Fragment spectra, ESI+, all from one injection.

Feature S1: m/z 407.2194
407.219(1000) (C24H32NaO4+ precursor)|89.060(368)|71.086(109) (C5H11+)|57.071(106) (C4H9+)|133.086(105)|85.102(57) (C6H13+)|74.097(51)|289.990(43)
ID: Ion C24H32NaO4+, likely [M+Na]+ of C24H32O4; structure open. tR 355 s.

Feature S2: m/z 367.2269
67.055(1000) (C5H7+)|109.102(775) (C8H13+)|105.070(749) (C8H9+)|91.055(626) (C7H7+)|81.070(541) (C6H9+)|79.055(523) (C6H7+)|131.049(506) (C9H7O+)|107.086(500) (C8H11+)|133.101(461) (C10H13+)|129.070(426) (C10H9+)|93.070(406) (C7H9+)|117.070(369) (C9H9+)|107.049(340) (C7H7O+)|155.085(319) (C12H11+)|131.086(312) (C10H11+)|169.101(224) (C13H13+)|133.065(166) (C9H9O+)|143.085(164) (C11H11+)|95.086(161) (C7H11+)|183.081(160) (C13H11O+)|141.070(148) (C11H9+)|135.117(139) (C10H15+)
ID: Composition C24H31O3+; not identified further. tR 358 s.
Structure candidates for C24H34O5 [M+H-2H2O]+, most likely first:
  Macrolactin A, CC1CCCC=CC=CC(O)CC(O)CC=CC=CC(O)CC=CC=CC(=O)O1 (22%)
  other (78%)

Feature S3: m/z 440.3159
74.097(1000) (C4H12N+)|217.851(375)|57.070(112) (C4H9+)|303.332(69)
ID: Composition C28H42NO3+; not identified further. tR 359 s.

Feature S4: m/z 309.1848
105.070(1000) (C8H9+)|145.101(991) (C11H13+)|91.055(980) (C7H7+)|131.086(723) (C10H11+)|157.101(217) (C12H13+)|220.997(171)|277.157(123)|171.117(120) (C13H15+)|143.086(69) (C11H11+)|129.070(53) (C10H9+)|117.070(42) (C9H9+)|129.940(39)|87.024(38)|173.096(36)
ID: Composition C21H25O2+; not identified further. tR 361 s.

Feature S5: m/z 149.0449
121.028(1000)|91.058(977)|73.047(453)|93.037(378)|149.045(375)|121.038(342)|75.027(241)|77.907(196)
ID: No confident match or formula. tR 366 s.

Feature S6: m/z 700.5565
89.060(1000) (C4H9O2+)|57.071(564) (C4H9+)|71.086(337) (C5H11+)|85.102(252) (C6H13+)|133.086(173) (C6H13O3+)|101.097(163) (C6H13O+)|73.065(157) (C4H9O+)|117.091(128) (C6H13O2+)|55.055(119) (C4H7+)|145.122(101) (C8H17O2+)|223.010(80)|87.045(70) (C4H7O2+)|222.985(67)|99.117(65) (C7H15+)|177.112(61) (C8H17O4+)|83.086(60) (C6H11+)|637.355(45)|619.192(41)|69.070(40)|286.859(40)|666.686(38)|173.149(36)
ID: Ion C36H78NO11+, likely [M+NH4]+ of C36H74O11; structure open. Likely class: Organooxygen compounds. tR 378 s.
Structure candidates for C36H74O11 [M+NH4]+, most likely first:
  CCCCCCCCCCCCCCCCOCCOCCOCCOCCOCCOCCOCCOCCOCCOCCO (51%)
  other (49%)

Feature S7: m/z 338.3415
83.086(1000) (C6H11+)|69.071(856) (C5H9+)|97.102(667) (C7H13+)|57.071(660) (C4H9+)|71.086(456) (C5H11+)|338.340(431) (C22H44NO+ precursor)|95.086(423) (C7H11+)|81.070(414) (C6H9+)|55.055(367) (C4H7+)|219.953(335)|109.102(285) (C8H13+)|256.264(281)|135.117(273) (C10H15+)|111.081(265) (C7H11O+)|121.101(264) (C9H13+)|111.117(258) (C8H15+)|100.076(249) (C5H10NO+)|114.092(242) (C6H12NO+)|85.102(219) (C6H13+)|93.070(210) (C7H9+)|67.055(201) (C5H7+)|97.065(191) (C6H9O+)
ID: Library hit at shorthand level: FA 22:1 amide | C22H43NO | [M+H]+. The chain is known only by its carbons and double bonds. Compound class: fatty acid amide. tR 390 s.

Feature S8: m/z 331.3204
57.071(1000) (C4H9+)|89.060(783)|71.086(486) (C5H11+)|107.071(310) (C4H11O3+)|219.177(309)|85.102(284) (C6H13+)|55.055(201) (C4H7+)|101.096(197) (C6H13O+)|83.086(64) (C6H11+)|73.065(51) (C4H9O+)|163.133(44) (C8H19O3+)|69.070(43) (C5H9+)|161.842(34)|114.837(30)
ID: Ion C20H43O3+, likely [M+H]+ of C20H42O3; structure open. Likely class: Organooxygen compounds. tR 391 s.
Structure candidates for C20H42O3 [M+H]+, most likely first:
  1-[2-(2-butoxyethoxy)ethoxy]dodecane, CCCCCCCCCCCCOCCOCCOCCCC (49%)
  2-(2-hexadecoxyethoxy)ethanol, CCCCCCCCCCCCCCCCOCCOCCO (9%)
  other (42%)

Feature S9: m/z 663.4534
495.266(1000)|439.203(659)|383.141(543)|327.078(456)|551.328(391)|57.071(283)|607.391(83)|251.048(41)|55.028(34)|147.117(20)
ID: No annotation. tR 392 s.

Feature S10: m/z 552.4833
89.060(1000)|57.071(599) (C4H9+)|71.086(312) (C5H11+)|85.102(223) (C6H13+)|101.097(195) (C6H13O+)|133.086(166)|220.250(157)|73.065(151) (C4H9O+)|145.122(127) (C8H17O2+)|440.206(91)|83.086(87) (C6H11+)|328.081(83)|496.267(79)|55.055(78) (C4H7+)|177.112(76)|97.102(61) (C7H13+)|117.091(53) (C6H13O2+)|327.076(48)|384.143(48)|69.071(45) (C5H9+)|107.070(37)|99.117(33)
ID: Ion C30H66NO7+, likely [M+NH4]+ of C30H62O7; structure open. Likely class: Organooxygen compounds. tR 395 s.
Structure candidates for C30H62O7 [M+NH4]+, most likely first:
  CCCCCCCCCCCCCCCCCCOCCOCCOCCOCCOCCOCCO (15%)
  CCCCCCCCCCCCCCOCCOCCOCCOCCOCCOCCOCCCC (in silico) (15%)
  other (70%)

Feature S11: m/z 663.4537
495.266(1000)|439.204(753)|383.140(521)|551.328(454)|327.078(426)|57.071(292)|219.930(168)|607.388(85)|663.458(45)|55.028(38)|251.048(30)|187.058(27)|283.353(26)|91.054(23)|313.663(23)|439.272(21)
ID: Unknown. tR 402 s.

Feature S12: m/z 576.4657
105.001(1000) (C3H5O2S+)|57.071(361) (C4H9+)|71.086(337) (C5H11+)|73.029(317) (C3H5O2+)|85.102(220) (C6H13+)|123.011(105) (C3H7O3S+)|97.101(66) (C7H13+)|345.209(59)|111.117(55) (C8H15+)|69.070(43) (C5H9+)|83.086(40)|77.006(34)|224.779(29)
ID: Composition C32H66NO5S+; not identified further. Likely class: Carboxylic acids and derivatives. tR 416 s.

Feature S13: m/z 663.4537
551.328(1000) (C34H48O4P+)|495.266(553) (C30H40O4P+)|607.391(487) (C38H56O4P+ (loss of C4H8))|439.203(272) (C26H32O4P+)|345.161(251)|57.071(197)|663.453(177) (C42H64O4P+ precursor)|289.098(161)|383.140(78)|401.223(51)|327.077(22)|495.182(20)
ID: Formula C42H63O4P, ion [M+H]+. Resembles Tris(2,4-di-tert-butylphenyl)phosphate (CC(C)(C)c1ccc(OP(=O)(Oc2ccc(C(C)(C)C)cc2C(C)(C)C)Oc2ccc(C(C)(C)C)cc2C(C)(C)C)c(C(C)(C)C)c1) but not peak for peak; possibly an isomer. (Organic phosphoric acids and derivatives). tR 423 s.

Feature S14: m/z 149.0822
67.030(1000) (C3H3N2+ (loss of C4H6N2))|149.082(529) (C7H9N4+ precursor)|108.068(177) (C6H8N2+•)|122.071(144) (C6H8N3+ (loss of HCN))|107.061(80) (C6H7N2+ (loss of CH2N2))|80.045(59)|140.082(58)|81.045(55) (C4H5N2+ (loss of C3H4N2))|53.988(54)|98.057(50)
ID: Composition C7H9N4+; not identified further. tR 482 s.

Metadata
Listed for the study as a whole: Botrytis cinerea, Bacillus subtilis
Mass spectrometer: Q Exactive HF
Method: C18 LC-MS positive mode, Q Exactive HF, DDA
Title: Botrytis-Bacillus - Interaction
